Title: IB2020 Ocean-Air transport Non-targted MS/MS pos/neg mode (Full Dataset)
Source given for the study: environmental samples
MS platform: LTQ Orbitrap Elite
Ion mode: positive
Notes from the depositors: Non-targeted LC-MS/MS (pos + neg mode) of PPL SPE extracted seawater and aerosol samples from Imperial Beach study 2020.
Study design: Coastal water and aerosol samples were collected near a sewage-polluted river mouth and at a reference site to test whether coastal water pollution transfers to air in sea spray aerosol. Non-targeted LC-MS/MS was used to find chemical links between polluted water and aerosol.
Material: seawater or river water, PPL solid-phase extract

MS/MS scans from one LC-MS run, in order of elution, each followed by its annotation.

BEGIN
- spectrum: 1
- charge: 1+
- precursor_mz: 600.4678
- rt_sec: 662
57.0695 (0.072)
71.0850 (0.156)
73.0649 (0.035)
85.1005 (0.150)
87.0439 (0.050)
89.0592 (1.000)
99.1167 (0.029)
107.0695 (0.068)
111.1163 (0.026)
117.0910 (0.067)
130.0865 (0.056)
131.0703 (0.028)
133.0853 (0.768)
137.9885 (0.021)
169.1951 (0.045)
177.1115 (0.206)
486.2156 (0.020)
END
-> The ion is C30H66NO10+. Class: Organooxygen compounds.
Peaks: 57.0695 C4H9+ | 71.0850 C5H11+ | 85.1005 C6H13+ | 87.0439 C4H7O2+ | 89.0592 C4H9O2+ | 107.0695 C4H11O3+ | 117.0910 C6H13O2+ | 133.0853 C6H13O3+ | 169.1951 C12H25+ | 177.1115 C8H17O4+

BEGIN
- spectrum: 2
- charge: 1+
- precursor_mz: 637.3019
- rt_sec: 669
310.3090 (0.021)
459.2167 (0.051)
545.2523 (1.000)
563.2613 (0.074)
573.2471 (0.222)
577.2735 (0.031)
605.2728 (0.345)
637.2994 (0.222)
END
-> C37H41N4O6+; most likely C37H40N4O6 as [M+H]+. No structure assigned. Class: Tetrapyrroles and derivatives.
Peaks: 459.2167 C30H27N4O+ | 545.2523 C34H33N4O3+ | 563.2613 C34H35N4O4+ | 573.2471 C35H33N4O4+ | 605.2728 C36H37N4O5+ | 637.2994 precursor
Possible structures for C37H40N4O6 [M+H]+ (probability): 0.26 C=Cc1c(C)c2cc3nc(c(CC(=O)OC)c4nc(cc5[nH]c(cc1[nH]2)c(C)c5CC)C(C)=C4C(=O)OC)C(=CCC(=O)OC)C3C | 0.03 C=Cc1c(C)c2cc3nc(c(CCC(=O)OC)c4nc(cc5[nH]c(cc1[nH]2)c(C)c5CC)C(C)=C4C(=O)OC)C(CCC(=O)O)=C3C | 0.71 something else

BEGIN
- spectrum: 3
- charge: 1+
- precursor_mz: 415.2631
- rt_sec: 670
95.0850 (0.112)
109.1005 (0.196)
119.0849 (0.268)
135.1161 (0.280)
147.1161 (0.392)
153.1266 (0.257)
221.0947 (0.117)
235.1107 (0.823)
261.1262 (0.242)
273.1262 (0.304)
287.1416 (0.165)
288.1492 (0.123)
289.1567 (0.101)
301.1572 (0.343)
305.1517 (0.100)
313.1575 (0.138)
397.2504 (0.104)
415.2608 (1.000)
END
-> Best ion formula, uncertain: C29H35O2+.
Peaks: 95.0850 C7H11+ | 109.1005 C8H13+ | 119.0849 C9H11+ | 135.1161 C10H15+ | 147.1161 C11H15+ | 153.1266 C10H17O+ | 221.0947 C16H13O+ | 235.1107 C17H15O+ | 261.1262 C19H17O+ | 273.1262 C20H17O+ | 287.1416 C21H19O+ | 288.1492 C21H20O+• | 289.1567 C21H21O+ | 301.1572 C22H21O+ | 305.1517 C21H21O2+ | 313.1575 C23H21O+ | 397.2504 C29H33O+ | 415.2608 precursor

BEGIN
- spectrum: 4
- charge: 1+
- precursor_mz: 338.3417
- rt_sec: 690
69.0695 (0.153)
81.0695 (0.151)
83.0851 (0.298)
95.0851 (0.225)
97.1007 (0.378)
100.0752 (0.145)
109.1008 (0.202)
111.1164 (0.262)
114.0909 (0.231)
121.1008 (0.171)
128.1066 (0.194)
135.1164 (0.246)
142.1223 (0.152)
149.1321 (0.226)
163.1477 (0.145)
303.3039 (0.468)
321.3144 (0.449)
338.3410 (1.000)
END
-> Lipid FA 22:1 amide (C22H43NO, [M+H]+), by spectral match. Compound class: fatty acid amide.
Peaks: 69.0695 C5H9+ | 81.0695 C6H9+ | 83.0851 C6H11+ | 95.0851 C7H11+ | 97.1007 C7H13+ | 100.0752 C5H10NO+ | 109.1008 C8H13+ | 111.1164 C8H15+ | 114.0909 C6H12NO+ | 121.1008 C9H13+ | 128.1066 C7H14NO+ | 135.1164 C10H15+ | 142.1223 C8H16NO+ | 149.1321 C11H17+ | 163.1477 C12H19+ | 303.3039 C22H39+ | 321.3144 C22H41O+ | 338.3410 precursor

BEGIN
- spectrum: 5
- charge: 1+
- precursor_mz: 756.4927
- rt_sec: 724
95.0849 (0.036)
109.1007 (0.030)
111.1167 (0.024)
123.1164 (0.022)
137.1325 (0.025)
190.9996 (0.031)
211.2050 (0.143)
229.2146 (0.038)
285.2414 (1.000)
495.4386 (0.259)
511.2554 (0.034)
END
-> SQDG 14:0_14:0, C37H70O12S, [M+NH4]+; sulfoquinovosyldiacylglycerol by its class-specific fragments.
Peaks: 211.2050 C14H27O+ | 285.2414 C17H33O3+ | 495.4386 C31H59O4+

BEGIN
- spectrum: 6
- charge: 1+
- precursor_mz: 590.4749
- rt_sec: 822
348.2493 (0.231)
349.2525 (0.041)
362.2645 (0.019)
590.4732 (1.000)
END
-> C34H65NNaO5+; most likely C34H65NO5 as [M+Na]+. No structure assigned. Class: Carboxylic acids and derivatives.
Peaks: 348.2493 C19H35NNaO3+ | 362.2645 C20H37NNaO3+ | 590.4732 precursor
Possible structures for C34H65NO5 [M+Na]+ (probability): 0.30 CC(C)CCCCCCCCCCCC(=O)OC(CCCCCCCCCCCC(C)C)CC(=O)NCC(=O)O | 0.19 NAGly 15:0/17:0, CCCCCCCCCCCCCCC(=O)OC(CCCCCCCC)CCCCCCCC(=O)NCC(=O)O | 0.06 CCCCCCCCCCCCCCC(CC(=O)NCC(=O)O)OC(=O)CCCCCCCCCCCC(C)C | 0.45 something else

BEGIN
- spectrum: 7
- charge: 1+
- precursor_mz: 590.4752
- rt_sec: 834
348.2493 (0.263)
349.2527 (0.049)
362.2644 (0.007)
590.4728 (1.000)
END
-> C34H65NNaO5+; most likely C34H65NO5 as [M+Na]+. No structure assigned. Class: Carboxylic acids and derivatives.
Peaks: 348.2493 C19H35NNaO3+ | 590.4728 precursor
Possible structures for C34H65NO5 [M+Na]+ (probability): 0.30 CC(C)CCCCCCCCCCCC(=O)OC(CCCCCCCCCCCC(C)C)CC(=O)NCC(=O)O | 0.19 NAGly 15:0/17:0, CCCCCCCCCCCCCCC(=O)OC(CCCCCCCC)CCCCCCCC(=O)NCC(=O)O | 0.06 CCCCCCCCCCCCCCC(CC(=O)NCC(=O)O)OC(=O)CCCCCCCCCCCC(C)C | 0.45 something else

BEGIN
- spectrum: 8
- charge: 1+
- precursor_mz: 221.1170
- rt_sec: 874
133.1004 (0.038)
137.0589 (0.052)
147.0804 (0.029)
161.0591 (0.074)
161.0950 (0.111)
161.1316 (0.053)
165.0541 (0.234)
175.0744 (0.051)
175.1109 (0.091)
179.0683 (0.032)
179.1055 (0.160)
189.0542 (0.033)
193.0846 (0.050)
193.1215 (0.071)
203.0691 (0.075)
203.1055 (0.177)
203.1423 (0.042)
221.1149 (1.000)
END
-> The ion is C13H17O3+.
Peaks: 133.1004 C10H13+ | 137.0589 C8H9O2+ | 147.0804 C10H11O+ | 161.0591 C10H9O2+ | 161.0950 C11H13O+ | 165.0541 C9H9O3+ | 175.0744 C11H11O2+ | 175.1109 C12H15O+ | 179.1055 C11H15O2+ | 193.0846 C11H13O3+ | 193.1215 C12H17O2+ | 203.1055 C13H15O2+ | 221.1149 precursor

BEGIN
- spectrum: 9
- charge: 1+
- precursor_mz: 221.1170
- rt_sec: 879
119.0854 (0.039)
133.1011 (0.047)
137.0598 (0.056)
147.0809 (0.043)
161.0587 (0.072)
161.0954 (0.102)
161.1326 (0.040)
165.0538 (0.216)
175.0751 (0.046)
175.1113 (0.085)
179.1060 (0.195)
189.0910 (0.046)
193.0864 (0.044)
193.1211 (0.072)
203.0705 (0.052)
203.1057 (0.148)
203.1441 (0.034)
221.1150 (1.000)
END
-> The ion is C13H17O3+.
Peaks: 119.0854 C9H11+ | 133.1011 C10H13+ | 137.0598 C8H9O2+ | 161.0587 C10H9O2+ | 161.0954 C11H13O+ | 165.0538 C9H9O3+ | 175.0751 C11H11O2+ | 175.1113 C12H15O+ | 179.1060 C11H15O2+ | 189.0910 C12H13O2+ | 193.1211 C12H17O2+ | 203.1057 C13H15O2+ | 221.1150 precursor

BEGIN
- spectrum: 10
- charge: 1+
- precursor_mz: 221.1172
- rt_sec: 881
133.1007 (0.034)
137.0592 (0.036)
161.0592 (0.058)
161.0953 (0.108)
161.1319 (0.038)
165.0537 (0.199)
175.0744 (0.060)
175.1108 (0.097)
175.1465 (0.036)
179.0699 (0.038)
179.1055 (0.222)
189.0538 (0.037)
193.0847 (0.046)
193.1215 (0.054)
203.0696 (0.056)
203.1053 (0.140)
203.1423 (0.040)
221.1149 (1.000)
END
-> The ion is C13H17O3+.
Peaks: 133.1007 C10H13+ | 137.0592 C8H9O2+ | 161.0592 C10H9O2+ | 161.0953 C11H13O+ | 165.0537 C9H9O3+ | 175.0744 C11H11O2+ | 175.1108 C12H15O+ | 179.0699 C10H11O3+ | 179.1055 C11H15O2+ | 193.0847 C11H13O3+ | 193.1215 C12H17O2+ | 203.1053 C13H15O2+ | 221.1149 precursor

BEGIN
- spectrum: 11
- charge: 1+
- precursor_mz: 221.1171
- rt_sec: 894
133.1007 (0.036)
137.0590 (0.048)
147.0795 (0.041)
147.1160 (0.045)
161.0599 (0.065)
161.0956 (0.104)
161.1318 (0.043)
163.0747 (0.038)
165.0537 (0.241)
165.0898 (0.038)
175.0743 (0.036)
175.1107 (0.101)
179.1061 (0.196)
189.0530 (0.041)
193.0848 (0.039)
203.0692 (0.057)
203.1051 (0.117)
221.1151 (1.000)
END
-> The ion is C13H17O3+.
Peaks: 133.1007 C10H13+ | 137.0590 C8H9O2+ | 147.0795 C10H11O+ | 147.1160 C11H15+ | 161.0599 C10H9O2+ | 161.0956 C11H13O+ | 163.0747 C10H11O2+ | 165.0537 C9H9O3+ | 165.0898 C10H13O2+ | 175.0743 C11H11O2+ | 175.1107 C12H15O+ | 179.1061 C11H15O2+ | 193.0848 C11H13O3+ | 203.1051 C13H15O2+ | 221.1151 precursor

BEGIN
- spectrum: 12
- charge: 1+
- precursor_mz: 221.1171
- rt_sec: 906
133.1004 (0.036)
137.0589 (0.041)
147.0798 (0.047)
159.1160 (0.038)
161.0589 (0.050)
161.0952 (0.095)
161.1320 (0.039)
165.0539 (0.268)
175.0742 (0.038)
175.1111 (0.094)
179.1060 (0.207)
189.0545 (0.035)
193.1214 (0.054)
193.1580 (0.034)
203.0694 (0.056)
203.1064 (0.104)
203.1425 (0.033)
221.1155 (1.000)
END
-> The ion is C13H17O3+.
Peaks: 133.1004 C10H13+ | 137.0589 C8H9O2+ | 147.0798 C10H11O+ | 159.1160 C12H15+ | 161.0589 C10H9O2+ | 161.0952 C11H13O+ | 165.0539 C9H9O3+ | 175.0742 C11H11O2+ | 175.1111 C12H15O+ | 179.1060 C11H15O2+ | 193.1214 C12H17O2+ | 203.1064 C13H15O2+ | 221.1155 precursor

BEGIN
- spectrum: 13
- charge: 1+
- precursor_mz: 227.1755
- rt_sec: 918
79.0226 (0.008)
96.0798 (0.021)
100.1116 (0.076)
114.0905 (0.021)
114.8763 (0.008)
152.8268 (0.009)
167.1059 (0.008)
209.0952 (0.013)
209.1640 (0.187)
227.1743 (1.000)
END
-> The ion is C12H23N2O2+.
Peaks: 96.0798 C6H10N+ | 100.1116 C6H14N+ | 114.0905 C6H12NO+ | 167.1059 C10H15O2+ | 209.1640 C12H21N2O+ | 227.1743 precursor

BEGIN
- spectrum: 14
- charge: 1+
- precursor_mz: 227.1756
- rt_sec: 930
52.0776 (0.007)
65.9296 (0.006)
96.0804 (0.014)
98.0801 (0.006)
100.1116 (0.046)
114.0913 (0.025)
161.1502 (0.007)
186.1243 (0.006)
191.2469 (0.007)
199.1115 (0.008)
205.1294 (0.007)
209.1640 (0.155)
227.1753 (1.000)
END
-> C12H23N2O2+; most likely C12H22N2O2 as [M+H]+. No structure assigned.
Peaks: 96.0804 C6H10N+ | 100.1116 C6H14N+ | 114.0913 C6H12NO+ | 209.1640 C12H21N2O+ | 227.1753 precursor
Possible structures for C12H22N2O2 [M+H]+ (probability): 0.27 1,8-diazacyclotetradeca-7,14-diene-7,14-diol, OC1=NCCCCCC(O)=NCCCCC1 | 0.11 1,8-diazacyclotetradecane-2,7-dione, O=C1CCCCC(=O)NCCCCCCN1 | 0.06 6-(3,4,5,6-tetrahydro-2H-azepin-7-ylamino)hexanoic acid, O=C(O)CCCCCNC1=NCCCCC1 | 0.56 something else

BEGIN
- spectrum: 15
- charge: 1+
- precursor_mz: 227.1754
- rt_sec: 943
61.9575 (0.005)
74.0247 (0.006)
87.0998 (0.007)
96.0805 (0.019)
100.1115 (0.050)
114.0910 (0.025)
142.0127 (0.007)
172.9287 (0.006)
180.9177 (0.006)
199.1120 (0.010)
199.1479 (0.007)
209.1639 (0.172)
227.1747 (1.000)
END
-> C12H23N2O2+; most likely C12H22N2O2 as [M+H]+. No structure assigned.
Peaks: 96.0805 C6H10N+ | 100.1115 C6H14N+ | 114.0910 C6H12NO+ | 209.1639 C12H21N2O+ | 227.1747 precursor
Possible structures for C12H22N2O2 [M+H]+ (probability): 0.27 1,8-diazacyclotetradeca-7,14-diene-7,14-diol, OC1=NCCCCCC(O)=NCCCCC1 | 0.11 1,8-diazacyclotetradecane-2,7-dione, O=C1CCCCC(=O)NCCCCCCN1 | 0.06 6-(3,4,5,6-tetrahydro-2H-azepin-7-ylamino)hexanoic acid, O=C(O)CCCCCNC1=NCCCCC1 | 0.56 something else

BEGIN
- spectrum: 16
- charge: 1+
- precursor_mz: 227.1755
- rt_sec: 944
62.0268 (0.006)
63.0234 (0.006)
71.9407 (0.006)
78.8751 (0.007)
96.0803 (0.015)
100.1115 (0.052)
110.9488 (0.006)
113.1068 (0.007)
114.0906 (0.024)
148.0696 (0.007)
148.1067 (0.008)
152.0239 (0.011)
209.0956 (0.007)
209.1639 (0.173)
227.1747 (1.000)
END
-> C12H23N2O2+; most likely C12H22N2O2 as [M+H]+. No structure assigned.
Peaks: 96.0803 C6H10N+ | 100.1115 C6H14N+ | 113.1068 C6H13N2+ | 114.0906 C6H12NO+ | 209.1639 C12H21N2O+ | 227.1747 precursor
Possible structures for C12H22N2O2 [M+H]+ (probability): 0.27 1,8-diazacyclotetradeca-7,14-diene-7,14-diol, OC1=NCCCCCC(O)=NCCCCC1 | 0.11 1,8-diazacyclotetradecane-2,7-dione, O=C1CCCCC(=O)NCCCCCCN1 | 0.06 6-(3,4,5,6-tetrahydro-2H-azepin-7-ylamino)hexanoic acid, O=C(O)CCCCCNC1=NCCCCC1 | 0.56 something else
